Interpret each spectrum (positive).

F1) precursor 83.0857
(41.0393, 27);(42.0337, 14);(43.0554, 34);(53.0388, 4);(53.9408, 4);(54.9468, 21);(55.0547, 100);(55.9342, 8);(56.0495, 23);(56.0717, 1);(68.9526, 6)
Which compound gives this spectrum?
The ion is C6H11+. Confidence 0.94.
Assigned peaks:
  m/z 41.0393 C3H5+ (loss of C3H6)
  m/z 53.0388 C4H5+ (loss of C2H6)
  m/z 55.0547 C4H7+ (loss of C2H4)

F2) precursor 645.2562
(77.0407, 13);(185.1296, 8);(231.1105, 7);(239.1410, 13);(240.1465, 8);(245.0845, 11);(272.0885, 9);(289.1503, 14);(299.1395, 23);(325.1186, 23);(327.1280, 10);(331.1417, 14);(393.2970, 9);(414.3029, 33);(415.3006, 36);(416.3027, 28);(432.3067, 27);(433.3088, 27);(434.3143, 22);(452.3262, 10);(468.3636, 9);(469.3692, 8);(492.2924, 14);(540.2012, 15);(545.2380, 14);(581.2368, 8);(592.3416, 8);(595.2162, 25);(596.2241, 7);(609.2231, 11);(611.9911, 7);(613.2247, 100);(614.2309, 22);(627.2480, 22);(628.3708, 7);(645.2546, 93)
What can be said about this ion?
Unknown.

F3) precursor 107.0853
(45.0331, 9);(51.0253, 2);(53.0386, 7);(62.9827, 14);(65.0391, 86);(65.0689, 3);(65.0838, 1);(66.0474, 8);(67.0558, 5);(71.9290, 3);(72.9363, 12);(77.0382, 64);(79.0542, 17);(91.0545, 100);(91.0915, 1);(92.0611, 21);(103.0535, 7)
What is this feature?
The ion is C8H11+. Confidence 1.00.
Assigned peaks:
  m/z 53.0386 C4H5+ (loss of C4H6)
  m/z 65.0391 C5H5+ (loss of C3H6)
  m/z 77.0382 C6H5+ (loss of C2H6)
  m/z 79.0542 C6H7+ (loss of C2H4)
  m/z 91.0545 C7H7+ (loss of CH4)
  m/z 92.0611 C7H8+•

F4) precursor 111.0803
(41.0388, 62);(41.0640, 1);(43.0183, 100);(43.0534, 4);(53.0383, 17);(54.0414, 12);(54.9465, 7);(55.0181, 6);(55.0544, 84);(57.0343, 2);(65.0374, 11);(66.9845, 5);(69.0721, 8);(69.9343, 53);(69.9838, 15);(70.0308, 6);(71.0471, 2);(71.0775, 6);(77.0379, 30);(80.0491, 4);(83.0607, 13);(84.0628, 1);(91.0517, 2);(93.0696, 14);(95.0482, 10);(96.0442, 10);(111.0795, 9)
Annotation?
C7H11O+; most likely C7H10O as [M+H]+. No structure assigned. Confidence 0.90.
Assigned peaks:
  m/z 41.0388 C3H5+ (loss of C4H6O)
  m/z 43.0183 C2H3O+ (loss of C5H8)
  m/z 43.0534 C3H7+ (loss of C4H4O)
  m/z 53.0383 C4H5+ (loss of C3H6O)
  m/z 55.0181 C3H3O+ (loss of C4H8)
  m/z 55.0544 C4H7+ (loss of C3H4O)
  m/z 77.0379 C6H5+ (loss of CH6O)
  m/z 93.0696 C7H9+ (loss of H2O)
  m/z 95.0482 C6H7O+ (loss of CH4)
  m/z 111.0795 precursor

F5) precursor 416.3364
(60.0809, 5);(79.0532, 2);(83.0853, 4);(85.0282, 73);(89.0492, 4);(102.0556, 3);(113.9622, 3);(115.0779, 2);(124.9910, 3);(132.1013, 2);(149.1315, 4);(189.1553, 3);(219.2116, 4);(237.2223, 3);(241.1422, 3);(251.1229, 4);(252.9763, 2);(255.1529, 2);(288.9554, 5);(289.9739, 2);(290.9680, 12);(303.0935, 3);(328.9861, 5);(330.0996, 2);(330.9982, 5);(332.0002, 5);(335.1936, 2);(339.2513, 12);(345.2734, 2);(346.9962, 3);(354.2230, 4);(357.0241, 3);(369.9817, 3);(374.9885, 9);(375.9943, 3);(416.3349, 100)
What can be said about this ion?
[M+H]+ of CAR 16:0;O, C23H45NO5 (rule-based lipid annotation).
Assigned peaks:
  m/z 60.0809 C3H10N+
  m/z 83.0853 C6H11+
  m/z 85.0282 C4H5O2+
  m/z 149.1315 C11H17+
  m/z 416.3349 precursor

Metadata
Organism: Homo sapiens
MS platform: 6545 Q-TOF LC/MS
Project: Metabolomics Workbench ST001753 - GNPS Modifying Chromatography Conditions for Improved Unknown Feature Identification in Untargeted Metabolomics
Tags: GNPS
MassIVE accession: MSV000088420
